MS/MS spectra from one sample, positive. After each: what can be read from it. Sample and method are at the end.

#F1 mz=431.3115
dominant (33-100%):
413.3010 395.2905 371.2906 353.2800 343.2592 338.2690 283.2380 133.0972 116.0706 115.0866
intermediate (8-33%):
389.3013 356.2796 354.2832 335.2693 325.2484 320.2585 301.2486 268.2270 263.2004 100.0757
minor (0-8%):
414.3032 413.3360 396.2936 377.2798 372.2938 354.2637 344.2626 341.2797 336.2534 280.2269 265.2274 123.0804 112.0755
Best ion formula, uncertain: C22H43N2O6+. Confidence 0.85. RT = 282 s.
Peaks: m/z 100.0757 C5H10NO+; m/z 115.0866 C5H11N2O+; m/z 116.0706 C5H10NO2+; m/z 133.0972 C5H13N2O2+; m/z 265.2274 C16H29N2O+ (C6H14O5 lost); m/z 268.2270 C16H30NO2+ (C6H13NO4 lost); m/z 283.2380 C16H31N2O2+ (C6H12O4 lost); m/z 301.2486 C16H33N2O3+ (C6H10O3 lost); m/z 320.2585 C20H34NO2+ (C2H9NO4 lost); m/z 325.2484 C18H33N2O3+ (C4H10O3 lost); m/z 335.2693 C20H35N2O2+ (C2H8O4 lost); m/z 336.2534 C20H34NO3+ (C2H9NO3 lost); m/z 338.2690 C20H36NO3+ (C2H7NO3 lost); m/z 341.2797 C19H37N2O3+ (C3H6O3 lost); m/z 343.2592 C18H35N2O4+ (C4H8O2 lost); m/z 353.2800 C20H37N2O3+ (C2H6O3 lost); m/z 356.2796 C20H38NO4+ (C2H5NO2 lost); m/z 371.2906 C20H39N2O4+ (C2H4O2 lost); m/z 389.3013 C20H41N2O5+ (C2H2O lost); m/z 395.2905 C22H39N2O4+ (2 H2O lost); m/z 413.3010 C22H41N2O5+ (H2O lost)

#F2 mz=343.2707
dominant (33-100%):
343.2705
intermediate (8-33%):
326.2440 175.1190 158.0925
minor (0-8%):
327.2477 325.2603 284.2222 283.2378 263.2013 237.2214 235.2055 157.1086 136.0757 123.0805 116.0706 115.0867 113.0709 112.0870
Ion C17H35N4O3+, likely [M+H]+ of C17H34N4O3; structure open. Class: Carboxylic acids and derivatives. Confidence 0.99. RT = 283 s.
Peaks: m/z 112.0870 C5H10N3+; m/z 113.0709 C5H9N2O+; m/z 115.0867 C5H11N2O+; m/z 116.0706 C5H10NO2+; m/z 123.0805 C8H11O+; m/z 136.0757 C8H10NO+; m/z 157.1086 C6H13N4O+ (C11H22O2 lost); m/z 158.0925 C6H12N3O2+ (C11H23NO lost); m/z 175.1190 C6H15N4O2+ (C11H20O lost); m/z 283.2378 C16H31N2O2+ (CH4N2O lost); m/z 284.2222 C16H30NO3+ (CH5N3 lost); m/z 325.2603 C17H33N4O2+ (H2O lost); m/z 326.2440 C17H32N3O3+ (NH3 lost); m/z 343.2705 precursor

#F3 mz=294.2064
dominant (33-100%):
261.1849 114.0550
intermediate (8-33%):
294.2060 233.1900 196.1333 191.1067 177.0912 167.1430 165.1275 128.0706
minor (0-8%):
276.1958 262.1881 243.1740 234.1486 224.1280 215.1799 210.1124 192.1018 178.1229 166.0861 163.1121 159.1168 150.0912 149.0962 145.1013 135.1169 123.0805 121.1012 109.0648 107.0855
The ion is C17H28NO3+. Confidence 0.98. RT = 281 s.
Peaks: m/z 107.0855 C8H11+ (C9H17NO3 lost); m/z 109.0648 C7H9O+ (C10H19NO2 lost); m/z 114.0550 C5H8NO2+ (C12H20O lost); m/z 121.1012 C9H13+ (C8H15NO3 lost); m/z 123.0805 C8H11O+ (C9H17NO2 lost); m/z 128.0706 C6H10NO2+ (C11H18O lost); m/z 135.1169 C10H15+ (C7H13NO3 lost); m/z 145.1013 C11H13+ (C6H15NO3 lost); m/z 163.1121 C11H15O+ (C6H13NO2 lost); m/z 165.1275 C11H17O+ (C6H11NO2 lost); m/z 166.0861 C9H12NO2+ (C8H16O lost); m/z 167.1430 C11H19O+ (C6H9NO2 lost); m/z 177.0912 C11H13O2+ (C6H15NO lost); m/z 178.1229 C11H16NO+ (C6H12O2 lost); m/z 191.1067 C12H15O2+ (C5H13NO lost); m/z 196.1333 C11H18NO2+ (C6H10O lost); m/z 215.1799 C16H23+ (CH5NO3 lost); m/z 233.1900 C16H25O+ (CH3NO2 lost); m/z 234.1486 C14H20NO2+ (C3H8O lost); m/z 294.2060 precursor

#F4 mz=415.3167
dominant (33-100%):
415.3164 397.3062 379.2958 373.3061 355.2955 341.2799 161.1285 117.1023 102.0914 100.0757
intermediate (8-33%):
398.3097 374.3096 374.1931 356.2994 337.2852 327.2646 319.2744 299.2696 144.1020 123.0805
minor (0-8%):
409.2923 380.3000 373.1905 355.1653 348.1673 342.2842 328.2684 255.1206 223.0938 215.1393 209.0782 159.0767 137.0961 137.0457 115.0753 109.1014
The ion is C22H43N2O5+. Confidence 0.93. RT = 277 s.
Peaks: m/z 100.0757 C5H10NO+; m/z 102.0914 C5H12NO+; m/z 109.1014 C8H13+; m/z 115.0753 C6H11O2+; m/z 117.1023 C5H13N2O+; m/z 123.0805 C8H11O+; m/z 137.0961 C9H13O+; m/z 144.1020 C7H14NO2+; m/z 159.0767 C6H11N2O3+; m/z 161.1285 C7H17N2O2+; m/z 215.1393 C10H19N2O3+; m/z 299.2696 C17H35N2O2+ (C5H8O3 lost); m/z 319.2744 C20H35N2O+ (C2H8O4 lost); m/z 327.2646 C18H35N2O3+ (C4H8O2 lost); m/z 337.2852 C20H37N2O2+ (C2H6O3 lost); m/z 341.2799 C19H37N2O3+ (C3H6O2 lost); m/z 355.2955 C20H39N2O3+ (C2H4O2 lost); m/z 373.3061 C20H41N2O4+ (C2H2O lost); m/z 379.2958 C22H39N2O3+ (2 H2O lost); m/z 397.3062 C22H41N2O4+ (H2O lost); m/z 415.3164 precursor

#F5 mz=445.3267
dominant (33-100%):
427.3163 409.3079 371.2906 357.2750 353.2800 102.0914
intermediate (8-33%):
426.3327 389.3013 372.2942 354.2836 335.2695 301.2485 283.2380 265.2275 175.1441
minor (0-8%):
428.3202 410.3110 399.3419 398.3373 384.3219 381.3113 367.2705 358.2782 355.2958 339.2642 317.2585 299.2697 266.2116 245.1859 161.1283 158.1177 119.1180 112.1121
Best ion formula, uncertain: C23H45N2O6+. Confidence 0.74. RT = 268 s.
Peaks: m/z 102.0914 C5H12NO+; m/z 158.1177 C8H16NO2+; m/z 175.1441 C8H19N2O2+; m/z 245.1859 C12H25N2O3+; m/z 265.2275 C16H29N2O+ (C7H16O5 lost); m/z 266.2116 C16H28NO2+ (C7H17NO4 lost); m/z 283.2380 C16H31N2O2+ (C7H14O4 lost); m/z 301.2485 C16H33N2O3+ (C7H12O3 lost); m/z 317.2585 C20H33N2O+ (C3H12O5 lost); m/z 335.2695 C20H35N2O2+ (C3H10O4 lost); m/z 339.2642 C19H35N2O3+ (C4H10O3 lost); m/z 353.2800 C20H37N2O3+ (C3H8O3 lost); m/z 357.2750 C19H37N2O4+ (C4H8O2 lost); m/z 371.2906 C20H39N2O4+ (C3H6O2 lost); m/z 381.3113 C22H41N2O3+ (CH2O2 + H2O lost); m/z 389.3013 C20H41N2O5+ (C3H4O lost); m/z 409.3079 C23H41N2O4+ (2 H2O lost); m/z 427.3163 C23H43N2O5+ (H2O lost)

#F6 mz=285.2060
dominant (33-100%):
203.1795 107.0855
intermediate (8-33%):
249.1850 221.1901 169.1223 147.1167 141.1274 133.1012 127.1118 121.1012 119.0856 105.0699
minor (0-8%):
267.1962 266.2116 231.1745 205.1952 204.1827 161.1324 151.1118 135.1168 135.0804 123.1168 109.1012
Ion C16H29O4+, likely [M+H]+ of C16H28O4; structure open. Confidence 0.77. RT = 282 s.
Peaks: m/z 105.0699 C8H9+ (C8H20O4 lost); m/z 107.0855 C8H11+ (C8H18O4 lost); m/z 109.1012 C8H13+ (C8H16O4 lost); m/z 119.0856 C9H11+ (C7H18O4 lost); m/z 121.1012 C9H13+ (C7H16O4 lost); m/z 123.1168 C9H15+ (C7H14O4 lost); m/z 127.1118 C8H15O+ (C8H14O3 lost); m/z 133.1012 C10H13+ (C6H16O4 lost); m/z 135.0804 C9H11O+ (C7H18O3 lost); m/z 135.1168 C10H15+ (C6H14O4 lost); m/z 141.1274 C9H17O+ (C7H12O3 lost); m/z 147.1167 C11H15+ (C5H14O4 lost); m/z 151.1118 C10H15O+ (C6H14O3 lost); m/z 169.1223 C10H17O2+ (C6H12O2 lost); m/z 203.1795 C15H23+ (CH6O4 lost); m/z 205.1952 C15H25+ (CH4O4 lost); m/z 221.1901 C15H25O+ (CH2O2 + H2O lost); m/z 231.1745 C16H23O+ (3 H2O lost); m/z 249.1850 C16H25O2+ (2 H2O lost); m/z 267.1962 C16H27O3+ (H2O lost)

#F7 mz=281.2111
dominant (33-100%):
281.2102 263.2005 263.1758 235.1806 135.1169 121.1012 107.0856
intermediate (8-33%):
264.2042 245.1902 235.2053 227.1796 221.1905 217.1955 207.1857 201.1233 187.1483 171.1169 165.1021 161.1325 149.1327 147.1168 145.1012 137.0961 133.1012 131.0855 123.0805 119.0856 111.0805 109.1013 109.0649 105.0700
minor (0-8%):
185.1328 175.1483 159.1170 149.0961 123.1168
The ion is C17H29O3+. Confidence 0.99. RT = 276 s.
Peaks: m/z 105.0700 C8H9+ (C9H20O3 lost); m/z 107.0856 C8H11+ (C9H18O3 lost); m/z 109.0649 C7H9O+ (C10H20O2 lost); m/z 109.1013 C8H13+ (C9H16O3 lost); m/z 111.0805 C7H11O+ (C10H18O2 lost); m/z 119.0856 C9H11+ (C8H18O3 lost); m/z 121.1012 C9H13+ (C8H16O3 lost); m/z 123.0805 C8H11O+ (C9H18O2 lost); m/z 123.1168 C9H15+ (C8H14O3 lost); m/z 131.0855 C10H11+ (C7H18O3 lost); m/z 133.1012 C10H13+ (C7H16O3 lost); m/z 135.1169 C10H15+ (C7H14O3 lost); m/z 137.0961 C9H13O+ (C8H16O2 lost); m/z 145.1012 C11H13+ (C6H16O3 lost); m/z 147.1168 C11H15+ (C6H14O3 lost); m/z 149.0961 C10H13O+ (C7H16O2 lost); m/z 149.1327 C11H17+ (C6H12O3 lost); m/z 161.1325 C12H17+ (C5H12O3 lost); m/z 175.1483 C13H19+ (C4H10O3 lost); m/z 185.1328 C14H17+ (C3H12O3 lost); m/z 187.1483 C14H19+ (C3H10O3 lost); m/z 217.1955 C16H25+ (CH2O2 + H2O lost); m/z 221.1905 C15H25O+ (C2H4O2 lost); m/z 227.1796 C17H23+ (3 H2O lost); m/z 235.2053 C16H27O+ (CH2O2 lost); m/z 245.1902 C17H25O+ (2 H2O lost); m/z 263.2005 C17H27O2+ (H2O lost); m/z 281.2102 precursor

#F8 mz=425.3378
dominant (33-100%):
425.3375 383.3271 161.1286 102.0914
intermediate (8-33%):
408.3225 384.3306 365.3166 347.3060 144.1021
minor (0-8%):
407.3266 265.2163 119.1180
Precursor ion composition C24H45N2O4+; no structure assigned. RT = 281 s.
Peaks: m/z 102.0914 C5H12NO+; m/z 119.1180 C5H15N2O+; m/z 144.1021 C7H14NO2+; m/z 161.1286 C7H17N2O2+; m/z 347.3060 C22H39N2O+ (C2H6O3 lost); m/z 365.3166 C22H41N2O2+ (C2H4O2 lost); m/z 383.3271 C22H43N2O3+ (C2H2O lost); m/z 425.3375 precursor

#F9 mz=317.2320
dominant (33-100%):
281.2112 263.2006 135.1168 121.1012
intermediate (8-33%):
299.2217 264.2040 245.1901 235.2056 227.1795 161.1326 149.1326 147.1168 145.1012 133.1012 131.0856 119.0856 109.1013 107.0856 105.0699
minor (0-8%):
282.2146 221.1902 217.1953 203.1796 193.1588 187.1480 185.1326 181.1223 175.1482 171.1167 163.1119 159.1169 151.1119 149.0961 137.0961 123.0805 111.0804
Ion C17H33O5+, likely [M+H]+ of C17H32O5; structure open. Confidence 0.99. RT = 274 s.
Peaks: m/z 105.0699 C8H9+; m/z 107.0856 C8H11+; m/z 109.1013 C8H13+; m/z 119.0856 C9H11+ (C8H22O5 lost); m/z 121.1012 C9H13+ (C8H20O5 lost); m/z 123.0805 C8H11O+ (C9H22O4 lost); m/z 131.0856 C10H11+ (C7H22O5 lost); m/z 133.1012 C10H13+ (C7H20O5 lost); m/z 135.1168 C10H15+ (C7H18O5 lost); m/z 137.0961 C9H13O+ (C8H20O4 lost); m/z 145.1012 C11H13+ (C6H20O5 lost); m/z 147.1168 C11H15+ (C6H18O5 lost); m/z 149.0961 C10H13O+ (C7H20O4 lost); m/z 149.1326 C11H17+ (C6H16O5 lost); m/z 151.1119 C10H15O+ (C7H18O4 lost); m/z 159.1169 C12H15+ (C5H18O5 lost); m/z 161.1326 C12H17+ (C5H16O5 lost); m/z 163.1119 C11H15O+ (C6H18O4 lost); m/z 171.1167 C13H15+ (C4H18O5 lost); m/z 185.1326 C14H17+ (C3H16O5 lost); m/z 187.1480 C14H19+ (C3H14O5 lost); m/z 203.1796 C15H23+ (C2H10O5 lost); m/z 217.1953 C16H25+ (CH8O5 lost); m/z 221.1902 C15H25O+ (C2H8O4 lost); m/z 227.1795 C17H23+ (H10O5 lost); m/z 235.2056 C16H27O+ (CH6O4 lost); m/z 245.1901 C17H25O+ (H8O4 lost); m/z 263.2006 C17H27O2+ (3 H2O lost); m/z 281.2112 C17H29O3+ (2 H2O lost); m/z 299.2217 C17H31O4+ (H2O lost)

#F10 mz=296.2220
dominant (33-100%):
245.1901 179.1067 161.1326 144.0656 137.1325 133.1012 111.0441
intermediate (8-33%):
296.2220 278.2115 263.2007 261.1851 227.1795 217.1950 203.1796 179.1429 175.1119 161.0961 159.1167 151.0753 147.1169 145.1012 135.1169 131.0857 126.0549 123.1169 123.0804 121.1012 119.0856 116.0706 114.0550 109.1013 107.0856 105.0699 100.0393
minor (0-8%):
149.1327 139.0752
The ion is C17H30NO3+. Confidence 1.00. RT = 266 s.
Peaks: m/z 100.0393 C4H6NO2+ (C13H24O lost); m/z 105.0699 C8H9+ (C9H21NO3 lost); m/z 107.0856 C8H11+ (C9H19NO3 lost); m/z 109.1013 C8H13+ (C9H17NO3 lost); m/z 111.0441 C6H7O2+ (C11H23NO lost); m/z 114.0550 C5H8NO2+ (C12H22O lost); m/z 116.0706 C5H10NO2+ (C12H20O lost); m/z 119.0856 C9H11+ (C8H19NO3 lost); m/z 121.1012 C9H13+ (C8H17NO3 lost); m/z 123.0804 C8H11O+ (C9H19NO2 lost); m/z 123.1169 C9H15+ (C8H15NO3 lost); m/z 126.0549 C6H8NO2+ (C11H22O lost); m/z 131.0857 C10H11+ (C7H19NO3 lost); m/z 133.1012 C10H13+ (C7H17NO3 lost); m/z 135.1169 C10H15+ (C7H15NO3 lost); m/z 137.1325 C10H17+ (C7H13NO3 lost); m/z 139.0752 C8H11O2+ (C9H19NO lost); m/z 144.0656 C6H10NO3+ (C11H20 lost); m/z 145.1012 C11H13+ (C6H17NO3 lost); m/z 147.1169 C11H15+ (C6H15NO3 lost); m/z 149.1327 C11H17+ (C6H13NO3 lost); m/z 151.0753 C9H11O2+ (C8H19NO lost); m/z 159.1167 C12H15+ (C5H15NO3 lost); m/z 161.0961 C11H13O+ (C6H17NO2 lost); m/z 161.1326 C12H17+ (C5H13NO3 lost); m/z 179.1067 C11H15O2+ (C6H15NO lost); m/z 179.1429 C12H19O+ (C5H11NO2 lost); m/z 203.1796 C15H23+ (C2H7NO3 lost); m/z 217.1950 C16H25+ (CH5NO3 lost); m/z 261.1851 C17H25O2+ (H2O + NH3 lost); m/z 278.2115 C17H28NO2+ (H2O lost); m/z 296.2220 precursor

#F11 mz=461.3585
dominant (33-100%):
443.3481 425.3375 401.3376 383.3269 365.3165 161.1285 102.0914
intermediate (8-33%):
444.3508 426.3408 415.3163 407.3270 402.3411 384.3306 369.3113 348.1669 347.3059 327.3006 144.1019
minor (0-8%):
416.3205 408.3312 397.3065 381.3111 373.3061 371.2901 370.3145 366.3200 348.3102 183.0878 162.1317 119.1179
Ion C24H49N2O6+, likely [M+H]+ of C24H48N2O6; structure open. Class: Fatty Acyls. Confidence 0.98. RT = 278 s.
Peaks: m/z 102.0914 C5H12NO+; m/z 119.1179 C5H15N2O+; m/z 144.1019 C7H14NO2+; m/z 161.1285 C7H17N2O2+; m/z 327.3006 C19H39N2O2+ (C5H10O4 lost); m/z 347.3059 C22H39N2O+ (C2H10O5 lost); m/z 365.3165 C22H41N2O2+ (C2H8O4 lost); m/z 369.3113 C21H41N2O3+ (C3H8O3 lost); m/z 381.3111 C22H41N2O3+ (C2H8O3 lost); m/z 383.3269 C22H43N2O3+ (C2H6O3 lost); m/z 397.3065 C22H41N2O4+ (C2H8O2 lost); m/z 401.3376 C22H45N2O4+ (C2H4O2 lost); m/z 407.3270 C24H43N2O3+ (3 H2O lost); m/z 415.3163 C22H43N2O5+ (C2H6O lost); m/z 425.3375 C24H45N2O4+ (2 H2O lost); m/z 443.3481 C24H47N2O5+ (H2O lost)

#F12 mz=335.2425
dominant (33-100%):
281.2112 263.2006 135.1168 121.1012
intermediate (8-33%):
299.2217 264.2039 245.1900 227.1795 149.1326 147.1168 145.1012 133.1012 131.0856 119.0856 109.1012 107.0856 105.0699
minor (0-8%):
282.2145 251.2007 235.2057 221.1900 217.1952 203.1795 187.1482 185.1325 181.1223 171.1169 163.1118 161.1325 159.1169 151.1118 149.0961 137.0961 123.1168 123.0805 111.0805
Ion C17H35O6+, likely [M+H]+ of C17H34O6; structure open. Confidence 0.98. RT = 274 s.
Peaks: m/z 105.0699 C8H9+; m/z 107.0856 C8H11+; m/z 109.1012 C8H13+; m/z 111.0805 C7H11O+; m/z 119.0856 C9H11+; m/z 121.1012 C9H13+; m/z 123.0805 C8H11O+; m/z 123.1168 C9H15+; m/z 131.0856 C10H11+; m/z 133.1012 C10H13+; m/z 135.1168 C10H15+; m/z 145.1012 C11H13+ (C6H22O6 lost); m/z 147.1168 C11H15+ (C6H20O6 lost); m/z 149.1326 C11H17+ (C6H18O6 lost); m/z 159.1169 C12H15+ (C5H20O6 lost); m/z 161.1325 C12H17+ (C5H18O6 lost); m/z 163.1118 C11H15O+ (C6H20O5 lost); m/z 171.1169 C13H15+ (C4H20O6 lost); m/z 181.1223 C11H17O2+ (C6H18O4 lost); m/z 187.1482 C14H19+ (C3H16O6 lost); m/z 203.1795 C15H23+ (C2H12O6 lost); m/z 217.1952 C16H25+ (CH10O6 lost); m/z 221.1900 C15H25O+ (C2H10O5 lost); m/z 235.2057 C16H27O+ (CH8O5 lost); m/z 245.1900 C17H25O+ (H10O5 lost); m/z 251.2007 C16H27O2+ (CH8O4 lost); m/z 263.2006 C17H27O2+ (H8O4 lost); m/z 281.2112 C17H29O3+ (3 H2O lost); m/z 299.2217 C17H31O4+ (2 H2O lost)

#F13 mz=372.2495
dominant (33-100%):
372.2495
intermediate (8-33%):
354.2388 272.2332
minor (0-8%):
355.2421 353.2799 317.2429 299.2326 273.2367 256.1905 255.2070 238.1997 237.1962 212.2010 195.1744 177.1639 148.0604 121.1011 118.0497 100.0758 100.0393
Ion C18H34N3O5+, likely [M+H]+ of C18H33N3O5; structure open. Confidence 0.95. RT = 276 s.
Peaks: m/z 100.0393 C4H6NO2+; m/z 100.0758 C5H10NO+; m/z 121.1011 C9H13+; m/z 148.0604 C5H10NO4+; m/z 177.1639 C13H21+ (C5H13N3O5 lost); m/z 195.1744 C13H23O+ (C5H11N3O4 lost); m/z 212.2010 C13H26NO+ (C5H8N2O4 lost); m/z 237.1962 C14H25N2O+ (C4H9NO4 lost); m/z 255.2070 C14H27N2O2+ (C4H7NO3 lost); m/z 272.2332 C14H30N3O2+ (C4H4O3 lost); m/z 299.2326 C16H31N2O3+ (C2H3NO2 lost); m/z 317.2429 C16H33N2O4+ (C2HNO lost); m/z 354.2388 C18H32N3O4+ (H2O lost); m/z 372.2495 precursor

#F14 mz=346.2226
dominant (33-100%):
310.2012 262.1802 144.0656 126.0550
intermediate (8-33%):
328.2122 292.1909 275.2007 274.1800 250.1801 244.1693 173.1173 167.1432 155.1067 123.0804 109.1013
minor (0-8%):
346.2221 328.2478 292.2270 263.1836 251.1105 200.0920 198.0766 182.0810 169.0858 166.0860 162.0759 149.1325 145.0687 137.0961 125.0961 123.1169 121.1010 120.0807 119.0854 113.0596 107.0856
Ion C17H32NO6+, likely [M+H]+ of C17H31NO6; structure open. Confidence 0.84. RT = 277 s.
Peaks: m/z 107.0856 C8H11+; m/z 109.1013 C8H13+; m/z 113.0596 C6H9O2+; m/z 119.0854 C9H11+; m/z 120.0807 C8H10N+; m/z 121.1010 C9H13+; m/z 123.0804 C8H11O+; m/z 123.1169 C9H15+; m/z 125.0961 C8H13O+; m/z 126.0550 C6H8NO2+; m/z 137.0961 C9H13O+; m/z 144.0656 C6H10NO3+; m/z 149.1325 C11H17+ (C6H15NO6 lost); m/z 155.1067 C9H15O2+ (C8H17NO4 lost); m/z 166.0860 C9H12NO2+ (C8H20O4 lost); m/z 167.1432 C11H19O+ (C6H13NO5 lost); m/z 169.0858 C9H13O3+ (C8H19NO3 lost); m/z 173.1173 C9H17O3+ (C8H15NO3 lost); m/z 200.0920 C9H14NO4+ (C8H18O2 lost); m/z 244.1693 C16H22NO+ (CH10O5 lost); m/z 250.1801 C15H24NO2+ (C2H8O4 lost); m/z 262.1802 C16H24NO2+ (CH8O4 lost); m/z 274.1800 C17H24NO2+ (H8O4 lost); m/z 292.1909 C17H26NO3+ (3 H2O lost); m/z 310.2012 C17H28NO4+ (2 H2O lost); m/z 328.2122 C17H30NO5+ (H2O lost); m/z 346.2221 precursor

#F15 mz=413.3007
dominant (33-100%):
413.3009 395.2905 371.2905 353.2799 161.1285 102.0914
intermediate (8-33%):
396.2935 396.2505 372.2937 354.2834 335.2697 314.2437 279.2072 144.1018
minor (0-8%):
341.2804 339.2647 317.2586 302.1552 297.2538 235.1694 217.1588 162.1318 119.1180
Best ion formula, uncertain: C22H41N2O5+. Confidence 0.77. RT = 250 s.
Peaks: m/z 102.0914 C5H12NO+; m/z 119.1180 C5H15N2O+; m/z 144.1018 C7H14NO2+; m/z 161.1285 C7H17N2O2+; m/z 235.1694 C15H23O2+ (C7H18N2O3 lost); m/z 279.2072 C16H27N2O2+ (C6H14O3 lost); m/z 317.2586 C20H33N2O+ (C2H8O4 lost); m/z 335.2697 C20H35N2O2+ (C2H6O3 lost); m/z 339.2647 C19H35N2O3+ (C3H6O2 lost); m/z 341.2804 C19H37N2O3+ (C3H4O2 lost); m/z 353.2799 C20H37N2O3+ (C2H4O2 lost); m/z 371.2905 C20H39N2O4+ (C2H2O lost); m/z 395.2905 C22H39N2O4+ (H2O lost); m/z 413.3009 precursor

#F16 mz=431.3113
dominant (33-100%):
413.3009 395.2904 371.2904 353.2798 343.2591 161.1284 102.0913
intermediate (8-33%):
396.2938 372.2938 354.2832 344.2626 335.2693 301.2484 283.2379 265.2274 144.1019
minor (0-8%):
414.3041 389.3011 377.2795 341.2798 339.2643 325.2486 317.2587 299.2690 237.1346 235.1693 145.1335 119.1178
Best ion formula, uncertain: C22H43N2O6+. Confidence 0.84. RT = 250 s.
Peaks: m/z 102.0913 C5H12NO+; m/z 144.1019 C7H14NO2+; m/z 161.1284 C7H17N2O2+; m/z 235.1693 C15H23O2+ (C7H20N2O4 lost); m/z 237.1346 C10H21O6+ (C12H22N2 lost); m/z 265.2274 C16H29N2O+ (C6H14O5 lost); m/z 283.2379 C16H31N2O2+ (C6H12O4 lost); m/z 301.2484 C16H33N2O3+ (C6H10O3 lost); m/z 317.2587 C20H33N2O+ (C2H10O5 lost); m/z 325.2486 C18H33N2O3+ (C4H10O3 lost); m/z 335.2693 C20H35N2O2+ (C2H8O4 lost); m/z 339.2643 C19H35N2O3+ (C3H8O3 lost); m/z 341.2798 C19H37N2O3+ (C3H6O3 lost); m/z 343.2591 C18H35N2O4+ (C4H8O2 lost); m/z 353.2798 C20H37N2O3+ (C2H6O3 lost); m/z 371.2904 C20H39N2O4+ (C2H4O2 lost); m/z 377.2795 C22H37N2O3+ (3 H2O lost); m/z 389.3011 C20H41N2O5+ (C2H2O lost); m/z 395.2904 C22H39N2O4+ (2 H2O lost); m/z 413.3009 C22H41N2O5+ (H2O lost)

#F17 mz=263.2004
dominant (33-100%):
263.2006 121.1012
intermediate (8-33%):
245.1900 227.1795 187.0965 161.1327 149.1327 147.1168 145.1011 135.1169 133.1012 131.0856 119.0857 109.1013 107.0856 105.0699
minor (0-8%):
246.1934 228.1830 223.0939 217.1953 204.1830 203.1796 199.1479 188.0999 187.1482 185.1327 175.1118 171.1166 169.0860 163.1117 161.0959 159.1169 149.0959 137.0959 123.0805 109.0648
The ion is C17H27O2+. Confidence 1.00. May be an in-source fragment of F12. RT = 275 s.
Peaks: m/z 105.0699 C8H9+ (C9H18O2 lost); m/z 107.0856 C8H11+ (C9H16O2 lost); m/z 109.0648 C7H9O+ (C10H18O lost); m/z 109.1013 C8H13+ (C9H14O2 lost); m/z 119.0857 C9H11+ (C8H16O2 lost); m/z 121.1012 C9H13+ (C8H14O2 lost); m/z 123.0805 C8H11O+ (C9H16O lost); m/z 131.0856 C10H11+ (C7H16O2 lost); m/z 133.1012 C10H13+ (C7H14O2 lost); m/z 135.1169 C10H15+ (C7H12O2 lost); m/z 137.0959 C9H13O+ (C8H14O lost); m/z 145.1011 C11H13+ (C6H14O2 lost); m/z 147.1168 C11H15+ (C6H12O2 lost); m/z 149.0959 C10H13O+ (C7H14O lost); m/z 149.1327 C11H17+ (C6H10O2 lost); m/z 159.1169 C12H15+ (C5H12O2 lost); m/z 161.0959 C11H13O+ (C6H14O lost); m/z 161.1327 C12H17+ (C5H10O2 lost); m/z 163.1117 C11H15O+ (C6H12O lost); m/z 175.1118 C12H15O+ (C5H12O lost); m/z 185.1327 C14H17+ (C3H10O2 lost); m/z 187.1482 C14H19+ (C3H8O2 lost); m/z 199.1479 C15H19+ (C2H8O2 lost); m/z 203.1796 C15H23+ (C2H4O2 lost); m/z 217.1953 C16H25+ (CH2O2 lost); m/z 227.1795 C17H23+ (2 H2O lost); m/z 245.1900 C17H25O+ (H2O lost); m/z 263.2006 precursor

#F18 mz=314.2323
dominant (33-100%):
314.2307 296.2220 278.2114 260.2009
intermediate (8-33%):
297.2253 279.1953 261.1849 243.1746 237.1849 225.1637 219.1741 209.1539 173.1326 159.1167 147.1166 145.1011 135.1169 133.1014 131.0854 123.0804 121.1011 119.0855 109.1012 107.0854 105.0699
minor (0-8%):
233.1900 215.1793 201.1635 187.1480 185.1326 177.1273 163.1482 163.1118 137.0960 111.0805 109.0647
The ion is C17H32NO4+. Confidence 0.96. RT = 252 s.
Peaks: m/z 105.0699 C8H9+; m/z 107.0854 C8H11+; m/z 109.0647 C7H9O+; m/z 109.1012 C8H13+; m/z 111.0805 C7H11O+; m/z 119.0855 C9H11+ (C8H21NO4 lost); m/z 121.1011 C9H13+ (C8H19NO4 lost); m/z 123.0804 C8H11O+ (C9H21NO3 lost); m/z 131.0854 C10H11+ (C7H21NO4 lost); m/z 133.1014 C10H13+ (C7H19NO4 lost); m/z 135.1169 C10H15+ (C7H17NO4 lost); m/z 137.0960 C9H13O+ (C8H19NO3 lost); m/z 145.1011 C11H13+ (C6H19NO4 lost); m/z 147.1166 C11H15+ (C6H17NO4 lost); m/z 159.1167 C12H15+ (C5H17NO4 lost); m/z 163.1118 C11H15O+ (C6H17NO3 lost); m/z 163.1482 C12H19+ (C5H13NO4 lost); m/z 185.1326 C14H17+ (C3H15NO4 lost); m/z 187.1480 C14H19+ (C3H13NO4 lost); m/z 201.1635 C15H21+ (C2H11NO4 lost); m/z 209.1539 C13H21O2+ (C4H11NO2 lost); m/z 215.1793 C16H23+ (CH9NO4 lost); m/z 219.1741 C15H23O+ (C2H9NO3 lost); m/z 225.1637 C17H21+ (H11NO4 lost); m/z 233.1900 C16H25O+ (CH7NO3 lost); m/z 237.1849 C15H25O2+ (C2H7NO2 lost); m/z 243.1746 C17H23O+ (H9NO3 lost); m/z 260.2009 C17H26NO+ (3 H2O lost); m/z 261.1849 C17H25O2+ (2 H2O + NH3 lost); m/z 278.2114 C17H28NO2+ (2 H2O lost); m/z 279.1953 C17H27O3+ (H2O + NH3 lost); m/z 296.2220 C17H30NO3+ (H2O lost); m/z 314.2307 precursor

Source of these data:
Organism or sample type: Streptomyces sp.
Instrument: Q Exactive
Study design: Culture extracts of about 100 Streptomyces strains grown on ISP-2 agar medium were profiled by untargeted LC-MS/MS to expand public MS/MS data on actinomycete natural products. The design is a survey of many strains, with no treatment comparison.
This injection: material: culture extract; extract: methanol; method: C18 reversed phase, positive mode DDA, Q Exactive; time: 14 days; medium: ISP-2 agar
Study: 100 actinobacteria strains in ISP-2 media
